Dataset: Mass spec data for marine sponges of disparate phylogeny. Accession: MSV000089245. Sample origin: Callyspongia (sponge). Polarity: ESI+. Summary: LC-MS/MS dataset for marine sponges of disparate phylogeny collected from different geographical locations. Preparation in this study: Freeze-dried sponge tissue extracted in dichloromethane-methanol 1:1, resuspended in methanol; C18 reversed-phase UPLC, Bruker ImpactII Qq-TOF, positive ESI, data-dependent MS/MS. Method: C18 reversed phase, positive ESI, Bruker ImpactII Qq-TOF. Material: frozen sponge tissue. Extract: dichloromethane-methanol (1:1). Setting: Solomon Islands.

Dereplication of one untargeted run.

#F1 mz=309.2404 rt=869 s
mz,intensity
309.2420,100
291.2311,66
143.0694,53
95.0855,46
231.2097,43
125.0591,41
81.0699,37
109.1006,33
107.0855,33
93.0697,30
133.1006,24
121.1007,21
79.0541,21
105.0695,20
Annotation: The ion is C19H33O3+.
Annotated peaks: 79.0541 C6H7+; 81.0699 C6H9+; 93.0697 C7H9+; 95.0855 C7H11+; 105.0695 C8H9+; 107.0855 C8H11+; 109.1006 C8H13+; 121.1007 C9H13+; 125.0591 C7H9O2+; 133.1006 C10H13+; 143.0694 C7H11O3+; 231.2097 C17H27+; 291.2311 C19H31O2+; 309.2420 precursor

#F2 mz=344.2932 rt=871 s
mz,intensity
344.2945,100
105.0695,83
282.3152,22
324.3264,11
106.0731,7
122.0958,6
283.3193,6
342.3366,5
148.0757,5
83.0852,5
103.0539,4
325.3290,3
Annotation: The ion is C23H38NO+.
Annotated peaks: 83.0852 C6H11+; 103.0539 C8H7+; 105.0695 C8H9+; 122.0958 C8H12N+; 148.0757 C9H10NO+; 344.2945 precursor

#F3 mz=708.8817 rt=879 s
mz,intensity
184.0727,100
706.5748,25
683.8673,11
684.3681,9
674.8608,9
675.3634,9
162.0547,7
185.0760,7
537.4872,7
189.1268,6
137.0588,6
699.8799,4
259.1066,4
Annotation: Unassigned.

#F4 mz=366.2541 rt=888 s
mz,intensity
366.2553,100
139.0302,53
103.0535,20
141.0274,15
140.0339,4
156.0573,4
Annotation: The ion is C22H37ClNO+. Likely class: Benzene and substituted derivatives.
Annotated peaks: 103.0535 C8H7+; 139.0302 C8H8Cl+; 156.0573 C8H11ClN+; 366.2553 precursor

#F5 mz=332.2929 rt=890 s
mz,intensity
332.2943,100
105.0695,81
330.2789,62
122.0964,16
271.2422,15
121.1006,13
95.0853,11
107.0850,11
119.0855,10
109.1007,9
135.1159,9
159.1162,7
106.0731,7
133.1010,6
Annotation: Ion C22H38NO+, likely [M+H]+ of C22H37NO; structure open.
Annotated peaks: 95.0853 C7H11+; 105.0695 C8H9+; 107.0850 C8H11+; 109.1007 C8H13+; 119.0855 C9H11+; 121.1006 C9H13+; 122.0964 C8H12N+; 133.1010 C10H13+; 135.1159 C10H15+; 159.1162 C12H15+; 271.2422 C20H31+; 332.2943 precursor

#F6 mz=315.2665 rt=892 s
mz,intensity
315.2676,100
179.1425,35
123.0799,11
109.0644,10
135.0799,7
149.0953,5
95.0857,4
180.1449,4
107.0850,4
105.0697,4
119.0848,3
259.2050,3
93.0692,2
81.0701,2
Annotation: The ion is C22H35O+.
Annotated peaks: 81.0701 C6H9+; 93.0692 C7H9+; 95.0857 C7H11+; 105.0697 C8H9+; 107.0850 C8H11+; 109.0644 C7H9O+; 119.0848 C9H11+; 123.0799 C8H11O+; 135.0799 C9H11O+; 149.0953 C10H13O+; 179.1425 C12H19O+; 259.2050 C18H27O+; 315.2676 precursor
Ranked candidates for C22H34O [M+H]+: CCCCCC1=CC2=C(C(C)C1)C1C=C(C)CCC1C(C)(C)O2 (11%); CC(C)=CCCC(C)=CCC1CC(CC=C(C)C)C(C)=CC1=O (11%); other (78%)

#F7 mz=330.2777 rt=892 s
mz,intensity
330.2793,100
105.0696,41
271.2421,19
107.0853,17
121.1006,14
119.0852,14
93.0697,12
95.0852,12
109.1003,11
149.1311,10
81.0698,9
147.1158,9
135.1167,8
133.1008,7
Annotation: The ion is C22H36NO+.
Annotated peaks: 81.0698 C6H9+; 93.0697 C7H9+; 95.0852 C7H11+; 105.0696 C8H9+; 107.0853 C8H11+; 109.1003 C8H13+; 119.0852 C9H11+; 121.1006 C9H13+; 133.1008 C10H13+; 135.1167 C10H15+; 147.1158 C11H15+; 149.1311 C11H17+; 271.2421 C20H31+; 330.2793 precursor

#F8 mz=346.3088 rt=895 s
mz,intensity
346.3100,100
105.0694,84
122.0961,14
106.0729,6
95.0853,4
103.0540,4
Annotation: Ion C23H40NO+, likely [M+H]+ of C23H39NO; structure open. Likely class: Fatty Acyls.
Annotated peaks: 95.0853 C7H11+; 103.0540 C8H7+; 105.0694 C8H9+; 122.0961 C8H12N+; 346.3100 precursor
Ranked candidates for C23H39NO [M+H]+: N-(2-phenylethyl)pentadecanamide, CCCCCCCCCCCCCCC(=O)NCCc1ccccc1 (5%); other (95%)

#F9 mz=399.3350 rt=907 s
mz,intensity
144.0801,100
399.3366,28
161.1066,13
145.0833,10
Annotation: C26H42N2O, seen as [M+H]+. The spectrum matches N-Palmitoyltryptamine, CCCCCCCCCCCCCCCC(=O)NCCc1c[nH]c2ccccc12 (MSI level 2). Chain, branch and double-bond positions are not determined. (Organoheterocyclic compounds / Indoles and derivatives).
Annotated peaks: 144.0801 C10H10N+; 161.1066 C10H13N2+; 399.3366 precursor

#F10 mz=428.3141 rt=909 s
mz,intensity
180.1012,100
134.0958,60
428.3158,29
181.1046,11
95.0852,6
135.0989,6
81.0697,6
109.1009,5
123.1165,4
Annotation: Ion C27H42NO3+, likely [M+H]+ of C27H41NO3; structure open. Likely class: Macrolide lactams.
Annotated peaks: 81.0697 C6H9+; 95.0852 C7H11+; 109.1009 C8H13+; 123.1165 C9H15+; 134.0958 C9H12N+; 180.1012 C10H14NO2+; 428.3158 precursor
Ranked candidates for C27H41NO3 [M+H]+: C=CCCCC1CC(C)CCC(C)CC(C)C(=O)N(C)C(Cc2ccccc2)C(=O)O1 (17%); other (83%)

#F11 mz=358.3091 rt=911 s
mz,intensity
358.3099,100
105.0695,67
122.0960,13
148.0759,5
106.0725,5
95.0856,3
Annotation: Ion C24H40NO+, likely [M+H]+ of C24H39NO; structure open.
Annotated peaks: 95.0856 C7H11+; 105.0695 C8H9+; 122.0960 C8H12N+; 148.0759 C9H10NO+; 358.3099 precursor

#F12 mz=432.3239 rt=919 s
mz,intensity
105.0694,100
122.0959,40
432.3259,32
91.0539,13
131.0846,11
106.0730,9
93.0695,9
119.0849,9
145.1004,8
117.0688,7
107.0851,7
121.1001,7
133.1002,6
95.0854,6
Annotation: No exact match. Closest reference: FA 22:6 amide of dopamine ([M+H]+ 464.3159), shifted by -31.9898 (-O2). Formula C30H41NO, [M+H]+. Reads as two oxygens fewer. The formula is firmer than the structure.
Annotated peaks: 91.0539 C7H7+; 93.0695 C7H9+; 95.0854 C7H11+; 105.0694 C8H9+; 107.0851 C8H11+; 117.0688 C9H9+; 119.0849 C9H11+; 121.1001 C9H13+; 122.0959 C8H12N+; 131.0846 C10H11+; 133.1002 C10H13+; 145.1004 C11H13+; 432.3259 precursor

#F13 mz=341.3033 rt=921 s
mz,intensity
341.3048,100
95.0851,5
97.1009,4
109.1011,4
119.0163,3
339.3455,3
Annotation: The ion is C21H41O3+.
Annotated peaks: 95.0851 C7H11+; 97.1009 C7H13+; 109.1011 C8H13+; 341.3048 precursor
Ranked candidates for C21H40O3 [M+H]+: Glycidyl stearate, CCCCCCCCCCCCCCCCCC(=O)OCC1CO1 (11%); [(Z)-octadec-9-enyl] 2-hydroxypropanoate, CCCCCCCCC=CCCCCCCCCOC(=O)C(C)O (4%); other (85%)

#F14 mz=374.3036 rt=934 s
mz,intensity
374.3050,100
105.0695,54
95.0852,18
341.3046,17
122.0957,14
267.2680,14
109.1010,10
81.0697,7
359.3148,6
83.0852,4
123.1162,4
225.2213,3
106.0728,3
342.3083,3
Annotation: The ion is C24H40NO2+. Likely class: Fatty Acyls.
Annotated peaks: 81.0697 C6H9+; 83.0852 C6H11+; 95.0852 C7H11+; 105.0695 C8H9+; 109.1010 C8H13+; 122.0957 C8H12N+; 123.1162 C9H15+; 225.2213 C15H29O+; 267.2680 C18H35O+; 374.3050 precursor

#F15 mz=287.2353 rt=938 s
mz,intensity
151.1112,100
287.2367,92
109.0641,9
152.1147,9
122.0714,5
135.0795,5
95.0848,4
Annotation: The ion is C20H31O+.
Annotated peaks: 95.0848 C7H11+; 109.0641 C7H9O+; 135.0795 C9H11O+; 151.1112 C10H15O+; 287.2367 precursor

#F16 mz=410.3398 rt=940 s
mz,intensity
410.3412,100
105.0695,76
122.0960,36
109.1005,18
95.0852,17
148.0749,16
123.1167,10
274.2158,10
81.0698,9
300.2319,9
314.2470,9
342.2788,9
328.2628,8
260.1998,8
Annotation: Ion C28H44NO+, likely [M+H]+ of C28H43NO; structure open.
Annotated peaks: 81.0698 C6H9+; 95.0852 C7H11+; 105.0695 C8H9+; 109.1005 C8H13+; 122.0960 C8H12N+; 123.1167 C9H15+; 148.0749 C9H10NO+; 260.1998 C17H26NO+; 274.2158 C18H28NO+; 300.2319 C20H30NO+; 314.2470 C21H32NO+; 328.2628 C22H34NO+; 342.2788 C23H36NO+; 410.3412 precursor

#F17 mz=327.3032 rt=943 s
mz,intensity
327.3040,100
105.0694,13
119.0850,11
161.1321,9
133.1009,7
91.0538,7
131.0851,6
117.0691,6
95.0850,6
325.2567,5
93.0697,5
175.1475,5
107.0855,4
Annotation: The ion is C24H39+.
Annotated peaks: 91.0538 C7H7+; 93.0697 C7H9+; 95.0850 C7H11+; 105.0694 C8H9+; 107.0855 C8H11+; 117.0691 C9H9+; 119.0850 C9H11+; 131.0851 C10H11+; 133.1009 C10H13+; 161.1321 C12H17+; 175.1475 C13H19+; 327.3040 precursor

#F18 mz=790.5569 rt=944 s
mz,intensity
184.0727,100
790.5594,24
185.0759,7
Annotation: Ion C42H81NO10P+, likely [M+H]+ of C42H80NO10P; structure open. Likely class: Glycerophospholipids.
Annotated peaks: 184.0727 C5H15NO4P+; 790.5594 precursor

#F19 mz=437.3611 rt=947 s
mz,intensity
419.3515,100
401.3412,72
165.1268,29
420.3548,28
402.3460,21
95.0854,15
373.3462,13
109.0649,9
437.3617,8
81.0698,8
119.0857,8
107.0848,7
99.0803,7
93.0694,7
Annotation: Ion C27H49O4+, likely [M+H]+ of C27H48O4; structure open.
Annotated peaks: 81.0698 C6H9+; 93.0694 C7H9+; 95.0854 C7H11+; 99.0803 C6H11O+; 107.0848 C8H11+; 109.0649 C7H9O+; 119.0857 C9H11+; 165.1268 C11H17O+; 373.3462 C26H45O+; 401.3412 C27H45O2+; 419.3515 C27H47O3+; 437.3617 precursor

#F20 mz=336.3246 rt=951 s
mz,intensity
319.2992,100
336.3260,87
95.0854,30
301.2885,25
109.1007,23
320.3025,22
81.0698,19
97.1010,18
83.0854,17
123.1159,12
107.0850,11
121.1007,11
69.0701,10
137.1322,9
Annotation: The ion is C22H42NO+.
Annotated peaks: 69.0701 C5H9+; 81.0698 C6H9+; 83.0854 C6H11+; 95.0854 C7H11+; 97.1010 C7H13+; 107.0850 C8H11+; 109.1007 C8H13+; 121.1007 C9H13+; 123.1159 C9H15+; 137.1322 C10H17+; 301.2885 C22H37+; 319.2992 C22H39O+; 336.3260 precursor

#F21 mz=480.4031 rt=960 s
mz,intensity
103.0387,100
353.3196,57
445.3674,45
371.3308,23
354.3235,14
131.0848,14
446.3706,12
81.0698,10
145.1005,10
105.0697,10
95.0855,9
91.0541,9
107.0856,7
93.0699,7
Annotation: Ion C29H54NO4+, likely [M+NH4]+ of C29H50O4; structure open.
Annotated peaks: 81.0698 C6H9+; 91.0541 C7H7+; 93.0699 C7H9+; 95.0855 C7H11+; 103.0387 C4H7O3+; 105.0697 C8H9+; 107.0856 C8H11+; 131.0848 C10H11+; 145.1005 C11H13+; 353.3196 C26H41+; 371.3308 C26H43O+; 445.3674 C29H49O3+

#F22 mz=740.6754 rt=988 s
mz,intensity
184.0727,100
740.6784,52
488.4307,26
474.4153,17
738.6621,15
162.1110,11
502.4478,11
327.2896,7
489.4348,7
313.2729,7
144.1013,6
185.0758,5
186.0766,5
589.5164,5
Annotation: Unknown.

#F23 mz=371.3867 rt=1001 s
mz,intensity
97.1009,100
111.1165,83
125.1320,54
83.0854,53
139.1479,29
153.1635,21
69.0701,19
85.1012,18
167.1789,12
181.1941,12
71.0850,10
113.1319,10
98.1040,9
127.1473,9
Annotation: Ion C24H51O2+, likely [M+H]+ of C24H50O2; structure open. Likely class: Fatty Acyls.
Annotated peaks: 69.0701 C5H9+; 71.0850 C5H11+; 83.0854 C6H11+; 85.1012 C6H13+; 97.1009 C7H13+; 111.1165 C8H15+; 113.1319 C8H17+; 125.1320 C9H17+; 127.1473 C9H19+; 139.1479 C10H19+; 153.1635 C11H21+; 167.1789 C12H23+; 181.1941 C13H25+
Ranked candidates for C24H50O2 [M+H]+: 1,24-Tetracosanediol, OCCCCCCCCCCCCCCCCCCCCCCCCO (7%); tetracosane-1,14-diol, CCCCCCCCCCC(O)CCCCCCCCCCCCCO (6%); tetracosane-1,15-diol, CCCCCCCCCC(O)CCCCCCCCCCCCCCO (4%); tetracosane-1,12-diol, CCCCCCCCCCCCC(O)CCCCCCCCCCCO (4%); tetracosane-1,19-diol, CCCCCC(O)CCCCCCCCCCCCCCCCCCO (3%); other (76%)

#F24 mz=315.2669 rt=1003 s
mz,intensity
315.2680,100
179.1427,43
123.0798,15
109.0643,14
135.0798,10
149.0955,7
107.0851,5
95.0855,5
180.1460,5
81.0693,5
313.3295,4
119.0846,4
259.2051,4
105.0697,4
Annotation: The ion is C22H35O+.
Annotated peaks: 81.0693 C6H9+; 95.0855 C7H11+; 105.0697 C8H9+; 107.0851 C8H11+; 109.0643 C7H9O+; 119.0846 C9H11+; 123.0798 C8H11O+; 135.0798 C9H11O+; 149.0955 C10H13O+; 179.1427 C12H19O+; 259.2051 C18H27O+; 315.2680 precursor
Ranked candidates for C22H34O [M+H]+: CCCCCC1=CC2=C(C(C)C1)C1C=C(C)CCC1C(C)(C)O2 (11%); CC(C)=CCCC(C)=CCC1CC(CC=C(C)C)C(C)=CC1=O (11%); other (78%)

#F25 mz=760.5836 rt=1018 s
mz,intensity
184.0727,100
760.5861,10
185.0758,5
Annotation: Ion C42H83NO8P+, likely [M+H]+ of C42H82NO8P; structure open. Likely class: Glycerophospholipids.
Annotated peaks: 184.0727 C5H15NO4P+; 760.5861 precursor

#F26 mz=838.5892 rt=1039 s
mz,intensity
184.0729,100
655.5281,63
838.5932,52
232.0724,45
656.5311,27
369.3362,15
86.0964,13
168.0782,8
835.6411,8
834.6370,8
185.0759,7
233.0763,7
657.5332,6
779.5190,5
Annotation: Not annotated.

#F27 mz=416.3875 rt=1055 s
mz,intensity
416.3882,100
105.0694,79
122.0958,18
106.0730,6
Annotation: Ion C28H50NO+, likely [M+H]+ of C28H49NO; structure open. Likely class: Fatty Acyls.
Annotated peaks: 105.0694 C8H9+; 122.0958 C8H12N+; 416.3882 precursor
Ranked candidates for C28H49NO [M+H]+: CCCCCCCCCCCCCCCCCCCC(=O)NCCc1ccccc1 (in silico) (17%); other (83%)

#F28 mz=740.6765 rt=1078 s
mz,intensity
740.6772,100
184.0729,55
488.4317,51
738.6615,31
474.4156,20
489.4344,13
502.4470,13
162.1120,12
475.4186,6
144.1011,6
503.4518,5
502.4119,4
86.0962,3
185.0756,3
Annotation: Unknown.

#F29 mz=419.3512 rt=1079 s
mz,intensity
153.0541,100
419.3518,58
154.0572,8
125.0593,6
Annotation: Ion C27H47O3+, likely [M+H]+ of C27H46O3; structure open.
Annotated peaks: 125.0593 C7H9O2+; 153.0541 C8H9O3+; 419.3518 precursor
Ranked candidates for C27H46O3 [M+H]+: CCCCCCCCCCCCCCCCCCCCC1=CC(=O)C=C(OC)C1=O (in silico) (8%); COc1c(O)cc(O)cc1CCC(C)CCCC(C)CCCC(C)CCC=C(C)C (4%); other (88%)

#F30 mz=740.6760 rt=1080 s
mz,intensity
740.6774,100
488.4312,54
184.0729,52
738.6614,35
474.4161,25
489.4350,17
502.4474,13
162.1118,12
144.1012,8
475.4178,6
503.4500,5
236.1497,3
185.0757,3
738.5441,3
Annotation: No annotation.

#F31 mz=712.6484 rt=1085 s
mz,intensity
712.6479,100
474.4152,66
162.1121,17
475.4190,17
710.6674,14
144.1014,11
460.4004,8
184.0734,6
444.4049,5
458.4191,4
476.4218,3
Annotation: Unknown.

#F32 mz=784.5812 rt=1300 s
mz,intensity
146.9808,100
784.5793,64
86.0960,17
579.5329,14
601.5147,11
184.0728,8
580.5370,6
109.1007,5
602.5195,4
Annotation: [M+Na]+ of PC 34:0, C42H84NO8P; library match, given at the level the spectrum supports. Only the total of carbons and double bonds is known. Class: phosphatidylcholine.
Annotated peaks: 86.0960 C5H12N+; 109.1007 C8H13+; 146.9808 C2H5NaO4P+; 784.5793 precursor
